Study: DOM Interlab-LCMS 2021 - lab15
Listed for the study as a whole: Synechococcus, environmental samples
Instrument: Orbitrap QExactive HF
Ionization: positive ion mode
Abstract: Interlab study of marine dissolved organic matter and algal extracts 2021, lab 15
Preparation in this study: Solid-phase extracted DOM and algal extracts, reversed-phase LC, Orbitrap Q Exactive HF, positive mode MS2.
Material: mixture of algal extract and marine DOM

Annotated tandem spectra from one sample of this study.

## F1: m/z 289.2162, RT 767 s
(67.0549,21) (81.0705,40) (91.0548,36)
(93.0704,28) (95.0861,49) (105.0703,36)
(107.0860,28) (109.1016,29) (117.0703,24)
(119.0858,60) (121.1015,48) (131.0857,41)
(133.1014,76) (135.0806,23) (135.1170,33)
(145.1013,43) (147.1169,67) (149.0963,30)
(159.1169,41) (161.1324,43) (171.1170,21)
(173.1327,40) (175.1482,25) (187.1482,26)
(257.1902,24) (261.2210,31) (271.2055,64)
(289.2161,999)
Assigned ions: 147.1169 C11H15+, 133.1014 C10H13+. Composition C19H29O2+; not identified further. Estimated probability 1.00.

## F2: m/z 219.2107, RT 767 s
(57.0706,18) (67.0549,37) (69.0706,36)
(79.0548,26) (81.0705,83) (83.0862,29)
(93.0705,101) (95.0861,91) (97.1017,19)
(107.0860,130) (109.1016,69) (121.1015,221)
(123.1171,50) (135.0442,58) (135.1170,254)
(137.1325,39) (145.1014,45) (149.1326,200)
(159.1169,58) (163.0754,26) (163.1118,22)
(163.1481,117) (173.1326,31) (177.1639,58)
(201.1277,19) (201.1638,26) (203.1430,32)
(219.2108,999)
Composition C16H27+; not identified further. Estimated probability 1.00.

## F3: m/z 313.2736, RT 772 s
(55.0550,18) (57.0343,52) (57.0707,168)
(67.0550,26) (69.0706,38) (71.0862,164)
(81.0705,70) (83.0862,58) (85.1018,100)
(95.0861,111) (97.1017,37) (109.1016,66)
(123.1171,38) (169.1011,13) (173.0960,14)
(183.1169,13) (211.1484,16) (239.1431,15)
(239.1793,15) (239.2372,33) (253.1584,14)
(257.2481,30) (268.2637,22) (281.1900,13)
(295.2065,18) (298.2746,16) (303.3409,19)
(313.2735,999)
Composition C19H37O3+; not identified further. Class: Glycerolipids. Estimated probability 1.00.

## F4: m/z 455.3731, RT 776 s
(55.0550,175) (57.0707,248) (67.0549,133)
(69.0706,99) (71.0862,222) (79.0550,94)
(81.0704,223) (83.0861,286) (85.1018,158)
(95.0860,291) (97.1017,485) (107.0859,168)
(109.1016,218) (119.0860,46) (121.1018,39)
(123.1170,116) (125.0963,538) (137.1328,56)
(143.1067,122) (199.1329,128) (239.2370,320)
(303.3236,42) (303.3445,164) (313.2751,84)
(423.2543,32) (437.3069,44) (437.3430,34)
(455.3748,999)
Best ion formula, uncertain: C27H51O5+. Class: Glycerolipids. Estimated probability 0.88.

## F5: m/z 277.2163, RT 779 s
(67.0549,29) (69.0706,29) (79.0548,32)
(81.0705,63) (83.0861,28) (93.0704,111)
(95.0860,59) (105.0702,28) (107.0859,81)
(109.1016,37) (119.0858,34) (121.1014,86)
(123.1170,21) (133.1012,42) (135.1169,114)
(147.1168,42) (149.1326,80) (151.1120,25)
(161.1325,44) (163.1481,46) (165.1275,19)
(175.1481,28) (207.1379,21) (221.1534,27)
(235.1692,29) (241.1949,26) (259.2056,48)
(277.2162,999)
Composition C18H29O2+; not identified further. Estimated probability 1.00.

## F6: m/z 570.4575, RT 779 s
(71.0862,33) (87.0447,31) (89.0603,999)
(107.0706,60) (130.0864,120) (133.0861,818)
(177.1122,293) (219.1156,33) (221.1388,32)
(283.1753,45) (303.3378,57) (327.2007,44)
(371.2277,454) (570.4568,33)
C29H64NO9+; most likely C29H60O9 as [M+NH4]+. No structure assigned. Class: Organooxygen compounds. Estimated probability 0.94.
Chance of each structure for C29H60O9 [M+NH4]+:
- CCCCCCCCCCCC(C)OCCOCCOCCOCCOCCOCCOCCOCCO: 26%
- CCCCCCCCCCCCCOCCOCCOCCOCCOCCOCCOCCOCCO: 14%
- CCCCCCCCCCC(CC)OCCOCCOCCOCCOCCOCCOCCOCCO (in silico): 4%
- CCCCCCC(CCCCCC)OCCOCCOCCOCCOCCOCCOCCOCCO (in silico): 3%
- none of these: 53%

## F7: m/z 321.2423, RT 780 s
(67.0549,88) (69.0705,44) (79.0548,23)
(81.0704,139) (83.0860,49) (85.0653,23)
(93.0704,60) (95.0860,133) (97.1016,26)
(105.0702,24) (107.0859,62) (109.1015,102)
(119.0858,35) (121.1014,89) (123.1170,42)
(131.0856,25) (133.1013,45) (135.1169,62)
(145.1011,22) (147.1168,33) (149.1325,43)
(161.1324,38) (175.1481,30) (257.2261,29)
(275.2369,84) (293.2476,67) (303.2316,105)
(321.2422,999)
Composition C20H33O3+; not identified further. Estimated probability 1.00.

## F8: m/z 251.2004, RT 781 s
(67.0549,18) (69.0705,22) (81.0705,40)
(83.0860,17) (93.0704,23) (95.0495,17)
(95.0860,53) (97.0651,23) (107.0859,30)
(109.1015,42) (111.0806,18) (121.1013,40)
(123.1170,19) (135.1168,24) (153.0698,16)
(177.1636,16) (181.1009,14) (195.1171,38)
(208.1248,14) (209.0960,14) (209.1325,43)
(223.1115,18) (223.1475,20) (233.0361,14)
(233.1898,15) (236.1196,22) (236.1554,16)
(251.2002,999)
Assigned ions: 109.1015 C8H13+, 95.0860 C7H11+, 81.0705 C6H9+. Composition C16H27O2+; not identified further. Estimated probability 1.00.

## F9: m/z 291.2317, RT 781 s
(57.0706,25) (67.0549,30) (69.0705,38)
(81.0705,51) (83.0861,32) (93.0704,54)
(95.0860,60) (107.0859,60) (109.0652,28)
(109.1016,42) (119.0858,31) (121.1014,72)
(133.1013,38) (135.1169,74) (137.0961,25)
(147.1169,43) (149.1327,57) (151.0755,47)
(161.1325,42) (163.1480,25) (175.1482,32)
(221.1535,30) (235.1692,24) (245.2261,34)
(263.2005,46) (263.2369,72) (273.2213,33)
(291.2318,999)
Composition C19H31O2+; not identified further. Estimated probability 1.00.

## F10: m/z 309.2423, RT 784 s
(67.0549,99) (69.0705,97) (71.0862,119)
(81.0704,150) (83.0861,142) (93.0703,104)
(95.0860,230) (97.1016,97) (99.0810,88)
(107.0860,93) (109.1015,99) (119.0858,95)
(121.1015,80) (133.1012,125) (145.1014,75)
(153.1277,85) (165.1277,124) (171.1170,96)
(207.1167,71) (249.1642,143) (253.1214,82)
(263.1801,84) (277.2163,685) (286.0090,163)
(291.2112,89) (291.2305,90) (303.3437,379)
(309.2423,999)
Composition C19H33O3+; not identified further. Estimated probability 0.99.

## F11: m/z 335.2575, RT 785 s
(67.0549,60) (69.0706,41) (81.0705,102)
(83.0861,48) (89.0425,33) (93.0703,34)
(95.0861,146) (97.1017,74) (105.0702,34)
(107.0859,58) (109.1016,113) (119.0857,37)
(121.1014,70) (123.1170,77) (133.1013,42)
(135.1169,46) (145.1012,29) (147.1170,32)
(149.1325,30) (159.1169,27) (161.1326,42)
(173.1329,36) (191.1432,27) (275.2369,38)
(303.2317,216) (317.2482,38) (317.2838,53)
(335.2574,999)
Composition C21H35O3+; not identified further. Estimated probability 1.00.

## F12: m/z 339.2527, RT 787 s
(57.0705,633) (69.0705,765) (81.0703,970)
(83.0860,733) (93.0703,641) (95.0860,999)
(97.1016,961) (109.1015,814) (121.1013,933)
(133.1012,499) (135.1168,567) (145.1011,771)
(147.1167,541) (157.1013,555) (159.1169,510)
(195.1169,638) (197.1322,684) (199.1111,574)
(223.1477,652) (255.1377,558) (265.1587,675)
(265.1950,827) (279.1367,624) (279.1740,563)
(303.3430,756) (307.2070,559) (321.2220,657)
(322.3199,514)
Fragments: 145.1011 C11H13+, 121.1013 C9H13+, 109.1015 C8H13+, 97.1016 C7H13+, 95.0860 C7H11+, 81.0703 C6H9+. Composition C20H35O4+; not identified further. Estimated probability 1.00.

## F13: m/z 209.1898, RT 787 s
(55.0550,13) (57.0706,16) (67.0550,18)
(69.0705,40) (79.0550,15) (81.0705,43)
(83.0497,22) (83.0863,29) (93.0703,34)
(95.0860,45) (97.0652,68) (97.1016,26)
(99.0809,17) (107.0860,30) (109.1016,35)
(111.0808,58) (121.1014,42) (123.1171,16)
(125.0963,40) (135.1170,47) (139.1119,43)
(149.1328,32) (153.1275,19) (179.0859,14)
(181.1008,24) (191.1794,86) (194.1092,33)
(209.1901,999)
Composition C14H25O+; not identified further. Estimated probability 1.00.

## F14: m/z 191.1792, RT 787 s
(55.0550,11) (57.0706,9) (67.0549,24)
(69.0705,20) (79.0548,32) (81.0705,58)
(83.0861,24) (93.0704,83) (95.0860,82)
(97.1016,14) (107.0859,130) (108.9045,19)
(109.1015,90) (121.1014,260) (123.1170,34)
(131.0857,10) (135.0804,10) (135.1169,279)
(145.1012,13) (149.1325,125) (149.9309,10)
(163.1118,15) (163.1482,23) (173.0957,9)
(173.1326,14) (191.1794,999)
Fragment formulas: 135.1169 C10H15+, 121.1014 C9H13+, 107.0859 C8H11+. Composition C14H23+; not identified further. Estimated probability 1.00.

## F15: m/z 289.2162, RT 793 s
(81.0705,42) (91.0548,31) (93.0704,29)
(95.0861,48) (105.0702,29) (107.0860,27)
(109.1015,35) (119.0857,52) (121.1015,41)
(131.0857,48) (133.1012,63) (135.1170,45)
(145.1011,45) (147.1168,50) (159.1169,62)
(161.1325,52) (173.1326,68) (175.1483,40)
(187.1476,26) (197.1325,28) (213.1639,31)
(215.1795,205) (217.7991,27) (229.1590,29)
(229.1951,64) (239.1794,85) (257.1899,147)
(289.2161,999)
Composition C19H29O2+; not identified further. Estimated probability 1.00.

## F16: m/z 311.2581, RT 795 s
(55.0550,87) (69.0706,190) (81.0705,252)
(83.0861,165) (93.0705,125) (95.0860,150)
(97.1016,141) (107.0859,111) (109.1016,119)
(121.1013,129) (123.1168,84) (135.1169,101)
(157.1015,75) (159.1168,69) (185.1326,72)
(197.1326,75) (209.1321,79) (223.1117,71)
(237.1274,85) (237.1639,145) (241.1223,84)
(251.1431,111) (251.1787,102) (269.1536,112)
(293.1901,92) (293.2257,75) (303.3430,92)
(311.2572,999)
Composition C19H35O3+; not identified further. Estimated probability 1.00.

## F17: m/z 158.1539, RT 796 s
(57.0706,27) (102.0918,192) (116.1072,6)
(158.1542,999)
C9H20NO+; most likely C9H19NO as [M+H]+. No structure assigned. Estimated probability 0.98.

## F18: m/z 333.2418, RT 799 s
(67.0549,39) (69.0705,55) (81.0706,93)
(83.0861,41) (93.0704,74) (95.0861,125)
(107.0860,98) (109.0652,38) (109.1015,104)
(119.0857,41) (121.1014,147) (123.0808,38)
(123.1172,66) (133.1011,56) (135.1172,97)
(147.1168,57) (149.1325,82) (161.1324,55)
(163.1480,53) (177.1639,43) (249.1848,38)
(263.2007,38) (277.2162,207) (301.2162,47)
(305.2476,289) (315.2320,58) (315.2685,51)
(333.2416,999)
Assigned ions: 305.2476 C20H33O2+, 277.2162 C18H29O2+, 121.1014 C9H13+. Precursor ion composition C21H33O3+; no structure assigned.

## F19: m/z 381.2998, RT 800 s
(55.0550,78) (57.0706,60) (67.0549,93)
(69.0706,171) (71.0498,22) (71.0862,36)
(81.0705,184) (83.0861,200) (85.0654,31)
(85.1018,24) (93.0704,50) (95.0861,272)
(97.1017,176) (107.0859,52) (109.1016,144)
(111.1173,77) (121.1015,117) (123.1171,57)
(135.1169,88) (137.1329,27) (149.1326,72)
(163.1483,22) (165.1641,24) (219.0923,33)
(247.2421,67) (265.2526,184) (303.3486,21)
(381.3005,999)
Composition C23H41O4+; not identified further. Class: Glycerolipids. Estimated probability 1.00.

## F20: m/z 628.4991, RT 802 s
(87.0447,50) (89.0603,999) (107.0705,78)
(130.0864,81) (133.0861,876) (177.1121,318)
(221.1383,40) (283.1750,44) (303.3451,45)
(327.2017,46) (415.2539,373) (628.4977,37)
C32H70NO10+; most likely C32H66O10 as [M+NH4]+. No structure assigned. Class: Organooxygen compounds. Estimated probability 0.90.
Chance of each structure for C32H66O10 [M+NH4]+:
- CCCCCCCCCCCCCCOCCOCCOCCOCCOCCOCCOCCOCCOCCO: 50%
- none of these: 50%
